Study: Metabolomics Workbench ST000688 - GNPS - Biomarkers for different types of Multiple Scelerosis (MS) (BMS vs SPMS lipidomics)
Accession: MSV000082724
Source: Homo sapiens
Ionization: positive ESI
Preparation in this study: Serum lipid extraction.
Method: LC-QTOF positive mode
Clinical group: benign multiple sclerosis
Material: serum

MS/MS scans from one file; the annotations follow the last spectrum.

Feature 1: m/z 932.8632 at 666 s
over 30%: [932.8618 [precursor]]
10 to 30%: [633.5784 [C41H77O4+] 635.5936 [C41H79O4+] 659.5944 [C43H79O4+] 631.5643 [C41H75O4+]]
up to 10%: [603.5325 [C39H71O4+] 575.5017 [C37H67O4+] 605.5481 [C39H73O4+] 577.5181 [C37H69O4+] 661.6114 [C43H81O4+] 687.6305 [C45H83O4+] 547.4682 [C35H63O4+] 915.8386 [C59H111O6+]]
Feature 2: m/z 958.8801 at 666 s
over 30%: [958.8787 [precursor]]
10 to 30%: [659.5950 [C43H79O4+] 661.6108 [C43H81O4+] 601.5176 [C39H69O4+]]
up to 10%: [603.5330 [C39H71O4+] 685.6099 [C45H81O4+] 941.8518 [C61H113O6+] 575.5023 [C37H67O4+] 687.6248 [C45H83O4+] 657.5789 [C43H77O4+] 573.4862 [C37H65O4+] 629.5461 [C41H73O4+] 635.5922 [C41H79O4+]]
Feature 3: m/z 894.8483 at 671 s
over 30%: [894.8495 [precursor] 607.5649 [C39H75O4+]]
10 to 30%: [579.5342 [C37H71O4+]]
up to 10%: [621.5787 [C40H77O4+] 593.5480 [C38H73O4+] 809.5856 649.6140 [C42H81O4+] 635.5952 [C41H79O4+] 597.4880 836.6689]
Feature 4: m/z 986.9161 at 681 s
over 30%: [986.9109 [precursor]]
10 to 30%: [687.6272 [C45H83O4+] 601.5178 [C39H69O4+] 689.6431 [C45H85O4+]]
up to 10%: [969.8846 [C63H117O6+] 603.5325 [C39H71O4+] 713.6440 [C47H85O4+] 685.6113 [C45H81O4+] 575.5018 [C37H67O4+]]
Feature 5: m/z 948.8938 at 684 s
over 30%: [948.8961 [precursor]]
10 to 30%: [675.6288 [C44H83O4+] 649.6135 [C42H81O4+] 577.5189 [C37H69O4+]]
up to 10%: [677.6443 [C44H85O4+] 647.5980 [C42H79O4+] 549.4871 [C35H65O4+] 563.5038 [C36H67O4+] 605.5508 [C39H73O4+] 689.6440 [C45H85O4+] 661.6143 [C43H81O4+] 663.6290 [C43H83O4+] 703.6589 [C46H87O4+] 591.5349 [C38H71O4+]]
Feature 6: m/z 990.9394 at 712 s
over 30%: [990.9420 [precursor]]
10 to 30%: [691.6591 [C45H87O4+] 717.6733 [C47H89O4+] 577.5176 [C37H69O4+]]
up to 10%: [689.6434 [C45H85O4+] 605.5500 [C39H73O4+] 719.6877 [C47H91O4+] 549.4849 [C35H65O4+] 705.6750 [C46H89O4+] 973.9275 745.7007 [C49H93O4+] 661.6075 [C43H81O4+] 703.6602 [C46H87O4+] 930.9196 [C61H120NO4+]]
Feature 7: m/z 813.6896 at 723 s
over 30%: [813.6861 [precursor] 184.0724 [C5H15NO4P+]]

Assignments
1 (932.8632): [M+NH4]+ of TG 56:2, C59H110O6 (rule-based lipid annotation). Only the total of carbons and double bonds is known.
2 (958.8801): Level 3: TG 58:3 | C61H112O6 | [M+NH4]+.
3 (894.8483): triacylglycerol; TG 53:0; C56H108O6; [M+NH4]+. Sum composition; the individual chains are not resolved.
4 (986.9161): Lipid: TG 60:3 (C63H116O6, [M+NH4]+).
5 (948.8938): [M+NH4]+ of TG 57:1, C60H114O6 (rule-based lipid annotation).
6 (990.9394): [M+NH4]+ of TG 60:1, C63H120O6 (rule-based lipid annotation). Only the total of carbons and double bonds is known.
7 (813.6896): Fragments are those of a sphingomyelin. Mass fits SM 42:2;O2, C47H93N2O6P, as [M+H]+.
